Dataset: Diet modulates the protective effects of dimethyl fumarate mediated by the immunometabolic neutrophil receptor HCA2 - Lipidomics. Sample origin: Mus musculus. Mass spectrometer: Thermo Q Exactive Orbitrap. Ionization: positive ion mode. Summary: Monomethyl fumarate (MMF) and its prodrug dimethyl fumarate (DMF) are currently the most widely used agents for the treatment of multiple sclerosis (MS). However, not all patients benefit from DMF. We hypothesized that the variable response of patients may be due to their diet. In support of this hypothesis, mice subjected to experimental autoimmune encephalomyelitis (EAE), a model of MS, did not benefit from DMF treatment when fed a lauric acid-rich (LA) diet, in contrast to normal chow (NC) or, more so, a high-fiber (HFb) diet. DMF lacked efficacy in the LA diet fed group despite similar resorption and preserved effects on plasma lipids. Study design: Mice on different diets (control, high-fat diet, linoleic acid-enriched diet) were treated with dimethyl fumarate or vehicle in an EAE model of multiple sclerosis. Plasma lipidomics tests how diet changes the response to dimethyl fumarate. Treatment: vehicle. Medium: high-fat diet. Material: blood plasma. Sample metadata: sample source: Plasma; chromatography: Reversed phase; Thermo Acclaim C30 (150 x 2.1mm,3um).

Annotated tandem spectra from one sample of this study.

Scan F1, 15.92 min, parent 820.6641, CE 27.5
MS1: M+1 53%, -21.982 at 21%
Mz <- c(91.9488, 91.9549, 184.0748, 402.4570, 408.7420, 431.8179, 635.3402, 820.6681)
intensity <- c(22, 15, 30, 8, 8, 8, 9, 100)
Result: Unassigned.

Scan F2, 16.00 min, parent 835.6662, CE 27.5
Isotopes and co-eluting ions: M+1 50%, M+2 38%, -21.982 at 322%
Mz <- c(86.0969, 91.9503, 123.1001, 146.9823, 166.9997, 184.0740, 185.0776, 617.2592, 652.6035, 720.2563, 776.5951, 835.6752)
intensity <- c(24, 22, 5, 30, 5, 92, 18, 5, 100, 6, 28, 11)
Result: The ion is C47H93N2NaO6P+. Class: Sphingolipids.
Peaks: 86.0969 C5H12N+; 146.9823 C2H5NaO4P+; 776.5951 C44H84NNaO6P+ (loss of C3H9N); 835.6752 precursor

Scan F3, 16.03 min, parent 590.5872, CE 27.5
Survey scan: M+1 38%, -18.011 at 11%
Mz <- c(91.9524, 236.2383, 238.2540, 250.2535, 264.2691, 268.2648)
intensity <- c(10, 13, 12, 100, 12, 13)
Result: Ion C39H76NO2+, likely [M+H-H2O]+ of C39H77NO3; structure open.
Peaks: 236.2383 C16H30N+; 238.2540 C16H32N+; 250.2535 C17H32N+; 264.2691 C18H34N+; 268.2648 C17H34NO+

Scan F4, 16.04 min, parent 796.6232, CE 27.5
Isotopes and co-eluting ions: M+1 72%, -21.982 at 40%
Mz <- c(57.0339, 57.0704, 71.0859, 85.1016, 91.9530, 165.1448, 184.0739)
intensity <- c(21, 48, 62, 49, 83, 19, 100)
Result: [M+H]+ of PC O-38:4, C46H86NO7P (rule-based lipid annotation).
Peaks: 57.0339 C3H5O+; 57.0704 C4H9+; 71.0859 C5H11+; 85.1016 C6H13+; 184.0739 C5H15NO4P+

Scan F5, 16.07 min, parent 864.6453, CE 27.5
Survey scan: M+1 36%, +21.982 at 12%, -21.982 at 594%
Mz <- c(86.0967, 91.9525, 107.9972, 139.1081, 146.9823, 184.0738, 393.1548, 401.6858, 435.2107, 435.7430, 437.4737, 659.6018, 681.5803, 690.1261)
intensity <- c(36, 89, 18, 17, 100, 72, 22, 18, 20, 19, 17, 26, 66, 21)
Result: Lipid PC 40:2 (C48H92NO8P, [M+Na]+); chains and positions are not fixed. This ion alone may not settle the call.
Peaks: 86.0967 C5H12N+; 146.9823 C2H5NaO4P+; 437.4737 C30H61O+

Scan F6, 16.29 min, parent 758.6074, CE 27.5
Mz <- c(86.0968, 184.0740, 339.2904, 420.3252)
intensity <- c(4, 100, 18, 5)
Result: The ion is C43H85NO7P+.
Peaks: 86.0968 C5H12N+; 184.0740 C5H15NO4P+; 339.2904 C21H39O3+; 420.3252 C22H47NO4P+

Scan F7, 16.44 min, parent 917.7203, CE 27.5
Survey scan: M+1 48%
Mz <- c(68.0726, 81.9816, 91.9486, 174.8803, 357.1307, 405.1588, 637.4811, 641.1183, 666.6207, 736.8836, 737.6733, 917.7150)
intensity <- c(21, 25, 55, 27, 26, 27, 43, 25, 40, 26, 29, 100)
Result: Unknown.

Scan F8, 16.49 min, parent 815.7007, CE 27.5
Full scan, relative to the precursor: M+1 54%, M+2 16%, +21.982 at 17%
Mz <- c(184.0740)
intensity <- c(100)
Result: The ion is C47H96N2O6P+. Class: Sphingolipids.
Peaks: 184.0740 C5H15NO4P+

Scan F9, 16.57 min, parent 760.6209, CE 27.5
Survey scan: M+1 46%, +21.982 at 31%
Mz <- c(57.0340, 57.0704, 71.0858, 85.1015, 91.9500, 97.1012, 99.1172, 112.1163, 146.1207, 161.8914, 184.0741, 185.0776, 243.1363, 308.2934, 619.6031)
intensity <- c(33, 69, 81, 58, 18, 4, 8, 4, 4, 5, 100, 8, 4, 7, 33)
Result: The ion is C43H87NO7P+.
Peaks: 57.0340 C3H5O+; 57.0704 C4H9+; 71.0858 C5H11+; 85.1015 C6H13+; 97.1012 C7H13+; 99.1172 C7H15+; 184.0741 C5H15NO4P+; 243.1363 C9H24O5P+; 619.6031 C41H79O3+

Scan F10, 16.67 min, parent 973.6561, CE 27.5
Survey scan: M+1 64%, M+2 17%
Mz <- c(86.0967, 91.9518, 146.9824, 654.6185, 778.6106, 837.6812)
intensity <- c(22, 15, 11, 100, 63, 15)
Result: No annotation.

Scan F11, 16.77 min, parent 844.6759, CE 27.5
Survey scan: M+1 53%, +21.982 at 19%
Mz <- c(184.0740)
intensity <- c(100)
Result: Ion C48H95NO8P+, likely [M+H]+ of C48H94NO8P; structure open.
Peaks: 184.0740 C5H15NO4P+

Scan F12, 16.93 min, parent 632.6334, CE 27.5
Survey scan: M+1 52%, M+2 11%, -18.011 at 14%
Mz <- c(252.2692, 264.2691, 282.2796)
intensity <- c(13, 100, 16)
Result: The ion is C42H82NO2+. Class: Sphingolipids.
Peaks: 252.2692 C17H34N+; 264.2691 C18H34N+; 282.2796 C18H36NO+

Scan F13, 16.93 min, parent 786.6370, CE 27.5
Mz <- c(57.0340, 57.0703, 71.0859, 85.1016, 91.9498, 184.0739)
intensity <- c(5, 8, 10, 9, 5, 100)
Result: Lipid PE O-40:2 (C45H88NO7P, [M+H]+); chains and positions are not fixed.
Peaks: 57.0340 C3H5O+; 57.0703 C4H9+; 71.0859 C5H11+; 85.1016 C6H13+; 184.0739 C5H15NO4P+

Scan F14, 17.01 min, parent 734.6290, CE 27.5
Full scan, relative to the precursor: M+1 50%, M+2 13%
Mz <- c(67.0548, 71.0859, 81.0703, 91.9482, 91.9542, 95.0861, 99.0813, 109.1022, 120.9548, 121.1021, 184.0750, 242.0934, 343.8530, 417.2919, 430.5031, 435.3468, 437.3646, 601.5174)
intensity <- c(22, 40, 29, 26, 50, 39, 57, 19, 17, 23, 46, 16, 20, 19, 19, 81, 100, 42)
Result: Precursor ion composition C45H84NO6+; no structure assigned.
Peaks: 67.0548 C5H7+; 71.0859 C5H11+; 81.0703 C6H9+; 95.0861 C7H11+; 99.0813 C6H11O+; 109.1022 C8H13+; 121.1021 C9H13+; 184.0750 C12H10NO+; 242.0934 C15H14O3+•; 435.3468 C27H47O4+; 437.3646 C27H49O4+; 601.5174 C39H69O4+

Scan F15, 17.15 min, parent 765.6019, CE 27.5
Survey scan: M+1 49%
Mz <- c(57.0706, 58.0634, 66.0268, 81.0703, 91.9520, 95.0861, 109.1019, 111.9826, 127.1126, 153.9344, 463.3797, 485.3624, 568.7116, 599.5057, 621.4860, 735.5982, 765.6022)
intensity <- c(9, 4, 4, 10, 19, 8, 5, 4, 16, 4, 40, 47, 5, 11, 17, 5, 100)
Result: Ion formula probably C47H82NaO6+.
Peaks: 57.0706 C4H9+; 81.0703 C6H9+; 95.0861 C7H11+; 109.1019 C8H13+; 127.1126 C8H15O+; 621.4860 C39H66NaO4+; 765.6022 precursor

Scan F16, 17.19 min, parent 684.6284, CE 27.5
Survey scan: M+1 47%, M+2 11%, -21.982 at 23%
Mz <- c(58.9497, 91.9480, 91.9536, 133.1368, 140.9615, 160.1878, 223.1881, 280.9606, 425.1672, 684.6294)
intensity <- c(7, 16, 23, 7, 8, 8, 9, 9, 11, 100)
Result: No confident match or formula.

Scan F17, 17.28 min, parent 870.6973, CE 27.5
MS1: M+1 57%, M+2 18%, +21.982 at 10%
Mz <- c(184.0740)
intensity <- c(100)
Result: Ion C50H97NO8P+, likely [M+H]+ of C50H96NO8P; structure open.
Peaks: 184.0740 C5H15NO4P+

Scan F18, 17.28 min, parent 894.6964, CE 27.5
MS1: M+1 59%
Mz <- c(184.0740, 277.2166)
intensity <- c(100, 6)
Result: Ion C52H97NO8P+, likely [M+H]+ of C52H96NO8P; structure open.
Peaks: 184.0740 C5H15NO4P+; 277.2166 C18H29O2+

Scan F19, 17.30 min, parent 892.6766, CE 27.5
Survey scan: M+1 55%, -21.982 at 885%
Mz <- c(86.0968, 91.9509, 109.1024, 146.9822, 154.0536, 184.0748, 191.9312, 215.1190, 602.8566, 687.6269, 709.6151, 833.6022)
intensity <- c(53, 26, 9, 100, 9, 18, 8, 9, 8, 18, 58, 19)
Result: Ion C50H96NNaO8P+, likely [M+Na]+ of C50H96NO8P; structure open.
Peaks: 86.0968 C5H12N+; 109.1024 C8H13+; 146.9822 C2H5NaO4P+; 191.9312 CNNaO7P+; 833.6022 C47H87NaO8P+ (loss of C3H9N)

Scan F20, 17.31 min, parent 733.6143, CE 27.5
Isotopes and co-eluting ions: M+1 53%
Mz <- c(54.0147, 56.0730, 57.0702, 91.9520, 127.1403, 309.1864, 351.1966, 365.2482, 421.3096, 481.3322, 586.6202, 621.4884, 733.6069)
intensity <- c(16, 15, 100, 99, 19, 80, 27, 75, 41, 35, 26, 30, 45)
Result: No annotation.

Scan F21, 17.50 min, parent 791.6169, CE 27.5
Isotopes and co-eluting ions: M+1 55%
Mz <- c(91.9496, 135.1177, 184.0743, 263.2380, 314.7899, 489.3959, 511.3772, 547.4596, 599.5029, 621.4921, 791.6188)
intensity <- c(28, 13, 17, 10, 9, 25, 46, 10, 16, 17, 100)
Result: Not annotated.

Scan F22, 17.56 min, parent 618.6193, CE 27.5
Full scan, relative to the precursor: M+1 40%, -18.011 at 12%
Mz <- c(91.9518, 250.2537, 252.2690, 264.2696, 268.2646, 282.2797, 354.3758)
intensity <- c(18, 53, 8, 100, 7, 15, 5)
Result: Cer 41:1;O2, C41H81NO3, [M+H-H2O]+; ceramide by its class-specific fragments. Only the total of carbons and double bonds is known.
Peaks: 250.2537 C17H32N+; 252.2690 C17H34N+; 264.2696 C18H34N+; 268.2646 C17H34NO+; 282.2797 C18H36NO+; 354.3758 C23H48NO+

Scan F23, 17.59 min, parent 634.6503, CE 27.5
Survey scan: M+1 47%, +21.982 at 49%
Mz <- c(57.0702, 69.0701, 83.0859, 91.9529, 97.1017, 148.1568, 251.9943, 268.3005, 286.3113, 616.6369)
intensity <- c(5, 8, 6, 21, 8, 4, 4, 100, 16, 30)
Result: The ion is C42H84NO2+.
Peaks: 57.0702 C4H9+; 69.0701 C5H9+; 83.0859 C6H11+; 97.1017 C7H13+; 268.3005 C18H38N+; 286.3113 C18H40NO+; 616.6369 C42H82NO+ (loss of H2O)

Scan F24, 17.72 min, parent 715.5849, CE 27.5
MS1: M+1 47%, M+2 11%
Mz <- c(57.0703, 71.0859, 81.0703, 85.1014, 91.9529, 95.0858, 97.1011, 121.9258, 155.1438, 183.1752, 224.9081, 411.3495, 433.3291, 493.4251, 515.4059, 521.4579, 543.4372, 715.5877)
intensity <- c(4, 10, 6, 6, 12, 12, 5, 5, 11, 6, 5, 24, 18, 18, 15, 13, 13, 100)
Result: Ion C43H80NaO6+, likely [M+Na]+ of C43H80O6; structure open.
Peaks: 57.0703 C4H9+; 71.0859 C5H11+; 81.0703 C6H9+; 85.1014 C6H13+; 95.0858 C7H11+; 97.1011 C7H13+; 155.1438 C10H19O+; 183.1752 C12H23O+; 411.3495 C25H47O4+; 433.3291 C25H46NaO4+; 515.4059 C31H56NaO4+; 543.4372 C33H60NaO4+; 715.5877 precursor

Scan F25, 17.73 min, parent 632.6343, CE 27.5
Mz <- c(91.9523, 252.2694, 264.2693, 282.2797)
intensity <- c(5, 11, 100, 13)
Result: Ion C42H82NO2+, likely [M+H-H2O]+ of C42H83NO3; structure open. Class: Sphingolipids.
Peaks: 252.2694 C17H34N+; 264.2693 C18H34N+; 282.2797 C18H36NO+

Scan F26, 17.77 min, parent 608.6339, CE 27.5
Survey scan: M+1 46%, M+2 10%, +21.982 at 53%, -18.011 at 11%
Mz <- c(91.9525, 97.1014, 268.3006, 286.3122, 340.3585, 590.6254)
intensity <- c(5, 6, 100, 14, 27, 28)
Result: Ion C40H82NO2+, likely [M+H]+ of C40H81NO2; structure open.
Peaks: 97.1014 C7H13+; 268.3006 C18H38N+; 286.3122 C18H40NO+; 340.3585 C22H46NO+; 590.6254 C40H80NO+ (loss of H2O)
Structure candidates for C40H81NO2 [M+H]+, most likely first: N-[(2S,3R)-3-hydroxyoctadecan-2-yl]docosanamide, CCCCCCCCCCCCCCCCCCCCCC(=O)NC(C)C(O)CCCCCCCCCCCCCCC (30%); CCCCCCCCCCCCCCCCCCCCCC(=O)NC(CO)CCCCCCCCCCCCCCCC (in silico) (5%); something else (65%)

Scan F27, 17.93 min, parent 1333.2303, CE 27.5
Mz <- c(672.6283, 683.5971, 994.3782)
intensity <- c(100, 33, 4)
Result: No annotation.

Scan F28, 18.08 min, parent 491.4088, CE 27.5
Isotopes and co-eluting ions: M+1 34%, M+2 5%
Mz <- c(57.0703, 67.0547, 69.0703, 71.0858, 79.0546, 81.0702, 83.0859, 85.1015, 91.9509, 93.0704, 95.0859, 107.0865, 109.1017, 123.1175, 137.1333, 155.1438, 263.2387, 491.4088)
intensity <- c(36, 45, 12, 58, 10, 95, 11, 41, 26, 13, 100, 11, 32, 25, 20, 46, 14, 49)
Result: Ion C31H55O4+, likely [M+H-H2O]+ of C31H56O5; structure open.
Peaks: 57.0703 C4H9+; 67.0547 C5H7+; 69.0703 C5H9+; 71.0858 C5H11+; 79.0546 C6H7+; 81.0702 C6H9+; 83.0859 C6H11+; 85.1015 C6H13+; 93.0704 C7H9+; 95.0859 C7H11+; 107.0865 C8H11+; 109.1017 C8H13+; 123.1175 C9H15+; 137.1333 C10H17+; 155.1438 C10H19O+; 263.2387 C18H31O+; 491.4088 precursor

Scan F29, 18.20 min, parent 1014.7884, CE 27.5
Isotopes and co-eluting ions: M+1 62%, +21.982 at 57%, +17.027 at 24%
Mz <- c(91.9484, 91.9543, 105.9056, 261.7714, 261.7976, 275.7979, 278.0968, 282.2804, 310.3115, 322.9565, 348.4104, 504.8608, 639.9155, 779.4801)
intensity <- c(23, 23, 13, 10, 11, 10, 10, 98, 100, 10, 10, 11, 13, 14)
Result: Unknown.
